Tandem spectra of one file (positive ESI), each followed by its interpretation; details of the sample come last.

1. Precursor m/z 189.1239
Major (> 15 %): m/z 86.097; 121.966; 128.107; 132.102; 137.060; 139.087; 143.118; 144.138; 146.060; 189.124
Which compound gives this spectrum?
C8H17N2O3+; most likely C8H16N2O3 as [M+H]+. No structure assigned. Class: Carboxylic acids and derivatives. (p = 1.00). Elutes at 0.8 min.
Annotated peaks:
86.097 C5H12N+ (loss of C3H5NO3)
128.107 C7H14NO+ (loss of CH3NO2)
132.102 C6H14NO2+ (loss of C2H3NO)
139.087 C7H11N2O+ (loss of CH6O2)
143.118 C7H15N2O+ (loss of CH2O2)
189.124 C8H17N2O3+ (precursor)

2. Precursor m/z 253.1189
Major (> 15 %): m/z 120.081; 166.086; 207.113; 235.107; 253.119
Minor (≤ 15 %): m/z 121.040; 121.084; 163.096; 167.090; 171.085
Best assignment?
C12H17N2O4+; most likely C12H16N2O4 as [M+H]+. No structure assigned. (p = 0.76). Elutes at 1.0 min.
Annotated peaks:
120.081 C8H10N+ (loss of C4H7NO4)
121.040 C6H5N2O+ (loss of C6H12O3)
166.086 C9H12NO2+ (loss of C3H5NO2)
207.113 C11H15N2O2+ (loss of CH2O2)
235.107 C12H15N2O3+ (loss of H2O)
253.119 C12H17N2O4+ (precursor)

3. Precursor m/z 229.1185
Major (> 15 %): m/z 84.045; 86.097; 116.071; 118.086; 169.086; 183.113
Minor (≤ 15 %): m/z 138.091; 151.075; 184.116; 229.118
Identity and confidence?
[M+H]+ of C10H16N2O4. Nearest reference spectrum Pyroglutamylvaline, CC(C)C(NC(=O)C1CCC(=O)N1)C(=O)O; the fit is partial, so an isomer is as likely. Elutes at 1.0 min.
Annotated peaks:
84.045 C4H6NO+ (loss of C6H11NO3)
86.097 C5H12N+ (loss of C5H5NO4)
116.071 C5H10NO2+ (loss of C5H7NO2)
118.086 C5H12NO2+ (loss of C5H5NO2)
138.091 C8H12NO+ (loss of C2H5NO3)
183.113 C9H15N2O2+ (loss of CH2O2)
229.118 C10H17N2O4+ (precursor)

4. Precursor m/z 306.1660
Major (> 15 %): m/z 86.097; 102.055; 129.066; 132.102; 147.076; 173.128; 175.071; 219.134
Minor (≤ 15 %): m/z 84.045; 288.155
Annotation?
C12H24N3O6+; most likely C12H23N3O6 as [M+H]+. No structure assigned. (p = 0.99). Elutes at 0.7 min.
Possible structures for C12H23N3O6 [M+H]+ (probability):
Ser-Ser-Leu, CC(C)CC(NC(=O)C(CO)NC(=O)C(N)CO)C(=O)O (0.49)
Ser-Ser-Ile, CCC(C)C(NC(=O)C(CO)NC(=O)C(N)CO)C(=O)O (0.10)
other (0.41)
Annotated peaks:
84.045 C4H6NO+
86.097 C5H12N+
102.055 C4H8NO2+
129.066 C5H9N2O2+ (loss of C7H15NO4)
132.102 C6H14NO2+ (loss of C6H10N2O4)
147.076 C5H11N2O3+ (loss of C7H13NO3)
173.128 C8H17N2O2+ (loss of C4H7NO4)
175.071 C6H11N2O4+ (loss of C6H13NO2)
219.134 C9H19N2O4+ (loss of C3H5NO2)
288.155 C12H22N3O5+ (loss of H2O)

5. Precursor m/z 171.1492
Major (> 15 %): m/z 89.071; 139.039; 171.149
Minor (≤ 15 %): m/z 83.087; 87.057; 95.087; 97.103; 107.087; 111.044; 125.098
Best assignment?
C9H19N2O+; most likely C9H18N2O as [M+H]+. No structure assigned. (p = 0.91). Elutes at 0.2 min.
Possible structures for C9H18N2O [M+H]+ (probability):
3-Cyclohexyl-1,1-dimethylurea, CN(C)C(=O)NC1CCCCC1 (0.25)
1-Cyclohexyl-3-ethylurea, CCNC(=O)NC1CCCCC1 (0.05)
other (0.70)
Annotated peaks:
89.071 C3H9N2O+ (loss of C6H10)
171.149 C9H19N2O+ (precursor)

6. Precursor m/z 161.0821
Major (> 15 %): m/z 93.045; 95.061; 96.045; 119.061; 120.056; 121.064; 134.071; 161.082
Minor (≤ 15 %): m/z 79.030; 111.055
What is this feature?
Composition C8H9N4+; not identified further. (p = 0.97). Elutes at 0.3 min.
Annotated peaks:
79.030 C4H3N2+ (loss of C4H6N2)
93.045 C5H5N2+ (loss of C3H4N2)
95.061 C5H7N2+ (loss of C3H2N2)
119.061 C7H7N2+ (loss of CH2N2)
120.056 C6H6N3+ (loss of C2H3N)
121.064 C6H7N3+•
134.071 C7H8N3+ (loss of HCN)
161.082 C8H9N4+ (precursor)

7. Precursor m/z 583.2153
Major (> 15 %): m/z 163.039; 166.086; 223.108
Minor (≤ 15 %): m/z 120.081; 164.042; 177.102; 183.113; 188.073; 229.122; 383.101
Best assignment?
No confident match or formula. Elutes at 1.0 min.

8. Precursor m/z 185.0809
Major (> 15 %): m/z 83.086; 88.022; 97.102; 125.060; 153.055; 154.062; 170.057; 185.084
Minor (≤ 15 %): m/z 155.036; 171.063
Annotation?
C9H13O4+; most likely C9H12O4 as [M+H]+. No structure assigned. Class: Phenols. (p = 0.99). Elutes at 0.3 min.
Annotated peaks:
83.086 C6H11+ (loss of C3H2O4)
97.102 C7H13+ (loss of C2O4)
125.060 C7H9O2+ (loss of C2H4O2)
153.055 C8H9O3+ (loss of CH4O)
154.062 C8H10O3+•
170.057 C8H10O4+•

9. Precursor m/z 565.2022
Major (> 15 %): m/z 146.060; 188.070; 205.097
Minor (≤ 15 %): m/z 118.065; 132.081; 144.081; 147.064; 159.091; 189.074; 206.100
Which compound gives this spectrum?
Not annotated. Elutes at 1.1 min.

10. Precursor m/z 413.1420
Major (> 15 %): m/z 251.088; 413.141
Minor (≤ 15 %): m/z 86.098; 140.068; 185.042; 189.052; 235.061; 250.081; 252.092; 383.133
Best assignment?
C17H26NaO10+; most likely C17H26O10 as [M+Na]+. No structure assigned. (p = 0.98). Elutes at 0.9 min.
Possible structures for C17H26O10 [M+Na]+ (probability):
COc1cc(CC(O)CO)cc(OC)c1OC1OC(CO)C(O)C(O)C1O (0.48)
other (0.52)
Annotated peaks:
185.042 C6H10NaO5+
189.052 C9H10NaO3+
250.081 C11H15NaO5+•
251.088 C11H16NaO5+ (loss of C6H10O5)
383.133 C16H24NaO9+ (loss of CH2O)
413.141 C17H26NaO10+ (precursor)

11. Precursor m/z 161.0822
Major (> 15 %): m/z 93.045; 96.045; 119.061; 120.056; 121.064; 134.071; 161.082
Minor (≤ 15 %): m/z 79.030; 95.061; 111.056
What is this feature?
Composition C8H9N4+; not identified further. (p = 0.97). Elutes at 0.4 min.
Annotated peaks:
79.030 C4H3N2+ (loss of C4H6N2)
93.045 C5H5N2+ (loss of C3H4N2)
95.061 C5H7N2+ (loss of C3H2N2)
119.061 C7H7N2+ (loss of CH2N2)
120.056 C6H6N3+ (loss of C2H3N)
121.064 C6H7N3+•
134.071 C7H8N3+ (loss of HCN)
161.082 C8H9N4+ (precursor)

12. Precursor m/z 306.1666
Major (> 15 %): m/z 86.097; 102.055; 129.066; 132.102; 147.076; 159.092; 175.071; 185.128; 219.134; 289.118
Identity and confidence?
C12H24N3O6+; most likely C12H23N3O6 as [M+H]+. No structure assigned. Class: Polypeptides. (p = 0.99). Elutes at 0.8 min.
Possible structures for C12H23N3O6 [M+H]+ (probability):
Ser-Ser-Leu, CC(C)CC(NC(=O)C(CO)NC(=O)C(N)CO)C(=O)O (0.14)
Ser-Ser-Ile, CCC(C)C(NC(=O)C(CO)NC(=O)C(N)CO)C(=O)O (0.07)
other (0.79)
Annotated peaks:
86.097 C5H12N+
102.055 C4H8NO2+
129.066 C5H9N2O2+ (loss of C7H15NO4)
132.102 C6H14NO2+ (loss of C6H10N2O4)
147.076 C5H11N2O3+ (loss of C7H13NO3)
159.092 C10H11N2+ (loss of C2H13NO6)
175.071 C6H11N2O4+ (loss of C6H13NO2)
185.128 C9H17N2O2+ (loss of C3H7NO4)
219.134 C9H19N2O4+ (loss of C3H5NO2)

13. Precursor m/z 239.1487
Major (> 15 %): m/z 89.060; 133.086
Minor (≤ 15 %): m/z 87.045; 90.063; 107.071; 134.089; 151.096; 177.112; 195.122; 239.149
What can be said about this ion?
Composition C10H23O6+; not identified further. Class: Organooxygen compounds. May be an in-source fragment. (p = 1.00). Elutes at 1.0 min.
Annotated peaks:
89.060 C4H9O2+ (loss of C6H14O4)
133.086 C6H13O3+ (loss of C4H10O3)
177.112 C8H17O4+ (loss of C2H6O2)
239.149 C10H23O6+ (precursor)

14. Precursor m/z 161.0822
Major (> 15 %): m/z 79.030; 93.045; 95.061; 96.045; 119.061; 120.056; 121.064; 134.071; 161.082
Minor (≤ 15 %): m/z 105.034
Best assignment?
Composition C8H9N4+; not identified further. (p = 0.97). Elutes at 0.2 min.
Annotated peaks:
79.030 C4H3N2+ (loss of C4H6N2)
93.045 C5H5N2+ (loss of C3H4N2)
95.061 C5H7N2+ (loss of C3H2N2)
119.061 C7H7N2+ (loss of CH2N2)
120.056 C6H6N3+ (loss of C2H3N)
121.064 C6H7N3+•
134.071 C7H8N3+ (loss of HCN)
161.082 C8H9N4+ (precursor)

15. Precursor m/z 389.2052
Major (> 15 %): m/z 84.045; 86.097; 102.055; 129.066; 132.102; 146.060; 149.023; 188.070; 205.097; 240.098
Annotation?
C16H29N4O7+; most likely C16H28N4O7 as [M+H]+. No structure assigned. (p = 0.93). Elutes at 1.1 min.
Possible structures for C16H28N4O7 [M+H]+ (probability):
Glu-Gln-Leu, CC(C)CC(NC(=O)C(CCC(N)=O)NC(=O)C(N)CCC(=O)O)C(=O)O (0.17)
Gln-Glu-Leu, CC(C)CC(NC(=O)C(CCC(=O)O)NC(=O)C(N)CCC(N)=O)C(=O)O (0.06)
Glu-Gln-Ile, CCC(C)C(NC(=O)C(CCC(N)=O)NC(=O)C(N)CCC(=O)O)C(=O)O (0.04)
other (0.73)
Annotated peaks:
84.045 C4H6NO+
86.097 C5H12N+
102.055 C4H8NO2+
129.066 C5H9N2O2+
132.102 C6H14NO2+
146.060 C9H8NO+
149.023 C8H5O3+
188.070 C11H10NO2+
205.097 C11H13N2O2+ (loss of C5H16N2O5)
240.098 C10H14N3O4+ (loss of C6H15NO3)

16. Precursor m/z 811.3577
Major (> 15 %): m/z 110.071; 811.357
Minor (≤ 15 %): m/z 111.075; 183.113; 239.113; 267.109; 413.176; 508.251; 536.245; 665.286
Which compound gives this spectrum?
Not annotated. Elutes at 0.8 min.

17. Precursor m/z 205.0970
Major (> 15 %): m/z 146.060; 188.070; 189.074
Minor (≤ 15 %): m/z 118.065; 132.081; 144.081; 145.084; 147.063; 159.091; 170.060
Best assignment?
Neutral formula C11H12N2O2 ([M+H]+); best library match Tryptophan, SMILES NC(Cc1c[nH]c2ccccc12)C(=O)O. The spectrum does not separate it from O=C(O)CNCc1c[nH]c2ccccc12. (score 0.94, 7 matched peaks) May be an in-source fragment of scan 15. Elutes at 1.1 min.
Annotated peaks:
118.065 C8H8N+ (loss of C3H5NO2)
132.081 C9H10N+ (loss of C2H3NO2)
144.081 C10H10N+ (loss of CH3NO2)
146.060 C9H8NO+ (loss of C2H5NO)
159.091 C10H11N2+ (loss of CH2O2)
170.060 C11H8NO+ (loss of H2O + NH3)
188.070 C11H10NO2+ (loss of NH3)

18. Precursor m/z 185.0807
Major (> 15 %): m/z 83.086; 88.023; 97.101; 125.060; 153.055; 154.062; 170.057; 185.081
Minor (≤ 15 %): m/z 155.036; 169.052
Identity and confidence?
C9H13O4+; most likely C9H12O4 as [M+H]+. No structure assigned. Class: Phenols. (p = 0.99). Elutes at 0.2 min.
Annotated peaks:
83.086 C6H11+ (loss of C3H2O4)
97.101 C7H13+ (loss of C2O4)
125.060 C7H9O2+ (loss of C2H4O2)
153.055 C8H9O3+ (loss of CH4O)
154.062 C8H10O3+•
170.057 C8H10O4+•
185.081 C9H13O4+ (precursor)

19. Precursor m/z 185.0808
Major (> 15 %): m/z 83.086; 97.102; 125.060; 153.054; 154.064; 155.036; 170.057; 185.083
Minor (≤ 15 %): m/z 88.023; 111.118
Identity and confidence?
C9H13O4+; most likely C9H12O4 as [M+H]+. No structure assigned. Class: Phenols. (p = 0.97). Elutes at 0.5 min.
Annotated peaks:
83.086 C6H11+ (loss of C3H2O4)
97.102 C7H13+ (loss of C2O4)
125.060 C7H9O2+ (loss of C2H4O2)
153.054 C8H9O3+ (loss of CH4O)
170.057 C8H10O4+•

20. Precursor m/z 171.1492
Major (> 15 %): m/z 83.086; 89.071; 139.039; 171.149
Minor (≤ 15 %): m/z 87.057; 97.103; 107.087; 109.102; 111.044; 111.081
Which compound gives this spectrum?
C9H19N2O+; most likely C9H18N2O as [M+H]+. No structure assigned. (p = 0.91). Elutes at 0.5 min.
Possible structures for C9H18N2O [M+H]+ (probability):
3-Cyclohexyl-1,1-dimethylurea, CN(C)C(=O)NC1CCCCC1 (0.13)
1-Cyclohexyl-3-ethylurea, CCNC(=O)NC1CCCCC1 (0.05)
other (0.82)
Annotated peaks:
83.086 C6H11+ (loss of C3H8N2O)
89.071 C3H9N2O+ (loss of C6H10)
109.102 C8H13+ (loss of CH6N2O)
171.149 C9H19N2O+ (precursor)

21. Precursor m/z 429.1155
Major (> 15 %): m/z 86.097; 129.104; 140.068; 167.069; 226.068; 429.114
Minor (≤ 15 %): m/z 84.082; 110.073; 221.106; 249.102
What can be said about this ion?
No confident match or formula. Elutes at 0.9 min.

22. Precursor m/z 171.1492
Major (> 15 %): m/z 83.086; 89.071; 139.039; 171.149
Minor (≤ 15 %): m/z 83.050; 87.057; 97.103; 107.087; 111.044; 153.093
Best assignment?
C9H19N2O+; most likely C9H18N2O as [M+H]+. No structure assigned. (p = 0.90). Elutes at 0.4 min.
Possible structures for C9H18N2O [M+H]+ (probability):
3-Cyclohexyl-1,1-dimethylurea, CN(C)C(=O)NC1CCCCC1 (0.25)
1-Cyclohexyl-3-ethylurea, CCNC(=O)NC1CCCCC1 (0.05)
other (0.70)
Annotated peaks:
83.086 C6H11+ (loss of C3H8N2O)
89.071 C3H9N2O+ (loss of C6H10)
171.149 C9H19N2O+ (precursor)

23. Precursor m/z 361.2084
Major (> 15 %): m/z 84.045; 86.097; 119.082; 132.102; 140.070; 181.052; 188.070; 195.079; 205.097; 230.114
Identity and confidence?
C15H29N4O6+; most likely C15H28N4O6 as [M+H]+. No structure assigned. (p = 0.92). Elutes at 1.1 min.
Annotated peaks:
84.045 C4H6NO+
86.097 C5H12N+
119.082 C4H11N2O2+
132.102 C6H14NO2+
140.070 C7H10NO2+
181.052 C12H7NO+•
188.070 C11H10NO2+ (loss of C4H19N3O4)
195.079 C12H9N3+•
230.114 C9H16N3O4+ (loss of C6H13NO2)

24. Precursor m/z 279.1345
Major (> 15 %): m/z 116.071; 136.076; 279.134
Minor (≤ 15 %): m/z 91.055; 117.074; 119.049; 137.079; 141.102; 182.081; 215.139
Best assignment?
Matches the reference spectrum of tyrosyl-proline. Formula C14H18N2O4, ion [M+H]+, structure NC(Cc1ccc(O)cc1)C(=O)N1CCCC1C(=O)O. Belongs to Carboxylic acids and derivatives. Elutes at 0.7 min.
Annotated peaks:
91.055 C7H7+ benzyl/tropylium
116.071 C5H10NO2+ from *N1CCCC1C(=O)O
119.049 C8H7O+ (loss of C6H12N2O3)
136.076 C8H10NO+ tyrosine immonium
279.134 C14H19N2O4+ (precursor)

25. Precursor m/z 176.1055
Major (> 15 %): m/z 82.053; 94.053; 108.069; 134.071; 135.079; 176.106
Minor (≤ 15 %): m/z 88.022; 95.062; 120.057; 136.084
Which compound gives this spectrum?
Unknown. Elutes at 0.3 min.

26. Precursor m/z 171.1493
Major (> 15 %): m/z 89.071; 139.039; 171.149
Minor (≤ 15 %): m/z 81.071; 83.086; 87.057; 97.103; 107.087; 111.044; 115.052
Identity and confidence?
C9H19N2O+; most likely C9H18N2O as [M+H]+. No structure assigned. (p = 0.91). Elutes at 0.3 min.
Possible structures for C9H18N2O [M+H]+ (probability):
3-Cyclohexyl-1,1-dimethylurea, CN(C)C(=O)NC1CCCCC1 (0.25)
1-Cyclohexyl-3-ethylurea, CCNC(=O)NC1CCCCC1 (0.05)
other (0.70)
Annotated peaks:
83.086 C6H11+ (loss of C3H8N2O)
89.071 C3H9N2O+ (loss of C6H10)
171.149 C9H19N2O+ (precursor)

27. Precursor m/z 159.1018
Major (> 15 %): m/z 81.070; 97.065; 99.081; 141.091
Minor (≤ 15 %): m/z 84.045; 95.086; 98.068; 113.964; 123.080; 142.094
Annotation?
C8H15O3+; most likely C8H14O3 as [M+H]+. No structure assigned. (p = 0.96). Elutes at 1.2 min.
Annotated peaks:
81.070 C6H9+ (loss of C2H6O3)
95.086 C7H11+ (loss of CH2O2 + H2O)
97.065 C6H9O+ (loss of C2H6O2)
99.081 C6H11O+ (loss of C2H4O2)
141.091 C8H13O2+ (loss of H2O)

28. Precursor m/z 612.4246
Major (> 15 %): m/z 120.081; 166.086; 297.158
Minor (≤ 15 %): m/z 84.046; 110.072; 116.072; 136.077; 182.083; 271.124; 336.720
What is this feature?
No confident match or formula. Elutes at 0.6 min.

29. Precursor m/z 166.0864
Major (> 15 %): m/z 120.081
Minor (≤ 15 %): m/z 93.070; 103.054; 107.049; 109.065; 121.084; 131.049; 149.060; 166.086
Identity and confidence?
Composition C9H12NO2+; not identified further. (p = 1.00). Elutes at 0.8 min.
Annotated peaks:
120.081 C8H10N+ (loss of CH2O2)
166.086 C9H12NO2+ (precursor)

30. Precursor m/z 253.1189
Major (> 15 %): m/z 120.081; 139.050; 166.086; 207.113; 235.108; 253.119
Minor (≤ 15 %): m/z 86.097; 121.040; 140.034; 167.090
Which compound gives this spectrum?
C12H17N2O4+; most likely C12H16N2O4 as [M+H]+. No structure assigned. (p = 0.75). Elutes at 0.9 min.
Annotated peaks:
86.097 C5H12N+ (loss of C7H5NO4)
120.081 C8H10N+ (loss of C4H7NO4)
121.040 C6H5N2O+ (loss of C6H12O3)
139.050 C6H7N2O2+ (loss of C6H10O2)
140.034 C6H6NO3+ (loss of C6H11NO)
166.086 C9H12NO2+ (loss of C3H5NO2)
207.113 C11H15N2O2+ (loss of CH2O2)
235.108 C12H15N2O3+ (loss of H2O)
253.119 C12H17N2O4+ (precursor)

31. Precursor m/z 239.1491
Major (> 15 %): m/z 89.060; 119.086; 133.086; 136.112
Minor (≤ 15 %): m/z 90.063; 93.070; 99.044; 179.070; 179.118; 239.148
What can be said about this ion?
Composition C10H23O6+; not identified further. May be an in-source fragment. (p = 0.96). Elutes at 1.2 min.
Annotated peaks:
89.060 C4H9O2+ (loss of C6H14O4)
93.070 C7H9+ (loss of C3H14O6)
99.044 C5H7O2+ (loss of C5H16O4)
119.086 C9H11+ (loss of CH12O6)
133.086 C6H13O3+ (loss of C4H10O3)
239.148 C10H23O6+ (precursor)

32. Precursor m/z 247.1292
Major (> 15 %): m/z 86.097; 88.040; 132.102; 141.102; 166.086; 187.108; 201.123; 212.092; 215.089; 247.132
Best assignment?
Level 2: aspartylleucine | C10H18N2O5 | [M+H]+ | CC(C)CC(NC(=O)C(N)CC(=O)O)C(=O)O Stereochemistry is not determined. Elutes at 0.7 min.
Annotated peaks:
86.097 C5H12N+ (loss of C5H7NO5)
88.040 C3H6NO2+ (loss of C7H13NO3)
132.102 C6H14NO2+ (loss of C4H5NO3)
141.102 C7H13N2O+ (loss of C3H6O4)
166.086 C9H12NO2+ (loss of CH7NO3)
187.108 C8H15N2O3+ (loss of C2H4O2)
201.123 C9H17N2O3+ (loss of CH2O2)
212.092 C10H14NO4+ (loss of H2O + NH3)

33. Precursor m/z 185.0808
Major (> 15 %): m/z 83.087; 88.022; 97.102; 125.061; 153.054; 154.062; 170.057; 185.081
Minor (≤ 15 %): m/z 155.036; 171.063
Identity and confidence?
C9H13O4+; most likely C9H12O4 as [M+H]+. No structure assigned. Class: Phenols. (p = 0.98). Elutes at 0.4 min.
Annotated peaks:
97.102 C7H13+ (loss of C2O4)
153.054 C8H9O3+ (loss of CH4O)
154.062 C8H10O3+•
170.057 C8H10O4+•
185.081 C9H13O4+ (precursor)

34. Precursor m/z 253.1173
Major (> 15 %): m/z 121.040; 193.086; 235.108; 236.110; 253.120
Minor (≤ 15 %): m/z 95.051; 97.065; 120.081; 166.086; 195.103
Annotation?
No annotation. Elutes at 1.3 min.

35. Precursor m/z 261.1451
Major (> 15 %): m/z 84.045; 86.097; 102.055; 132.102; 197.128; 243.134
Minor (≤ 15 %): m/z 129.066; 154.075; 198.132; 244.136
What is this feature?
C11H21N2O5+; most likely C11H20N2O5 as [M+H]+. No structure assigned. Class: Carboxylic acids and derivatives. (p = 0.97). Elutes at 0.7 min.
Possible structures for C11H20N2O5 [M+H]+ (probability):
glutamylisoleucine, CCC(C)C(NC(=O)C(N)CCC(=O)O)C(=O)O (0.43)
Glu-Leu, CC(C)CC(NC(=O)C(N)CCC(=O)O)C(=O)O (0.03)
gamma-Glu-Ile, CCC(C)C(NC(=O)CCC(N)C(=O)O)C(=O)O (0.03)
other (0.51)
Annotated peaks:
84.045 C4H6NO+ (loss of C7H15NO4)
86.097 C5H12N+ (loss of C6H9NO5)
102.055 C4H8NO2+ (loss of C7H13NO3)
129.066 C5H9N2O2+ (loss of C6H12O3)
132.102 C6H14NO2+ (loss of C5H7NO3)
197.128 C10H17N2O2+ (loss of CH2O2 + H2O)
243.134 C11H19N2O4+ (loss of H2O)

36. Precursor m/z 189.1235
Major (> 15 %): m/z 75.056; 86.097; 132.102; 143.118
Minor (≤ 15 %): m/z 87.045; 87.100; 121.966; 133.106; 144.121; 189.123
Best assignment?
Composition C8H17N2O3+; not identified further. Class: Carboxylic acids and derivatives. (p = 1.00). Elutes at 0.6 min.
Annotated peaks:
75.056 C2H7N2O+ (loss of C6H10O2)
86.097 C5H12N+ (loss of C3H5NO3)
87.045 C4H7O2+ (loss of C4H10N2O)
132.102 C6H14NO2+ (loss of C2H3NO)
143.118 C7H15N2O+ (loss of CH2O2)
189.123 C8H17N2O3+ (precursor)

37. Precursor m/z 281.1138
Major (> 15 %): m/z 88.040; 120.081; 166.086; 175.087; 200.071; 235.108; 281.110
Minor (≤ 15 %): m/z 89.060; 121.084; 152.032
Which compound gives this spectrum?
Tentative: Asp-Phe (C13H16N2O5, [M+H]+), NC(CC(=O)O)C(O)=NC(Cc1ccccc1)C(=O)O, or a close isomer. Elutes at 1.2 min.
Annotated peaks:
88.040 C3H6NO2+ (loss of C10H11NO3)
120.081 C8H10N+ (loss of C5H7NO5)
166.086 C9H12NO2+ (loss of C4H5NO3)
175.087 C10H11N2O+ (loss of C3H6O4)
200.071 C12H10NO2+ (loss of CH7NO3)
235.108 C12H15N2O3+ (loss of CH2O2)
281.110 C13H17N2O5+ (precursor)

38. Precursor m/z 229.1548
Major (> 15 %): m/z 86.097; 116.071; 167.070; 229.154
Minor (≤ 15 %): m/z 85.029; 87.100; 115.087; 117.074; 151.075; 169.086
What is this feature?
C11H21N2O3+; most likely C11H20N2O3 as [M+H]+. No structure assigned. Class: Carboxylic acids and derivatives. (p = 0.95). Elutes at 0.8 min.
Possible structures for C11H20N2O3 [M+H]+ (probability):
Leucylproline, CC(C)CC(N)C(=O)N1CCCC1C(=O)O (0.09)
H-Ile-Pro-OH, CCC(C)C(N)C(=O)N1CCCC1C(=O)O (0.03)
other (0.88)
Annotated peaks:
86.097 C5H12N+ (loss of C6H9NO3)
116.071 C5H10NO2+ (loss of C6H11NO)
151.075 C9H11O2+ (loss of C2H10N2O)
169.086 C9H13O3+ (loss of C2H8N2)
229.154 C11H21N2O3+ (precursor)

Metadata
Listed for the study as a whole: Homo sapiens, environmental samples
MS platform: Orbitrap (Q-Exactive)
Study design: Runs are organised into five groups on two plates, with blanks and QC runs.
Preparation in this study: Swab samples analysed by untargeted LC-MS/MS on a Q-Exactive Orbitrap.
This injection: material: swab
Repository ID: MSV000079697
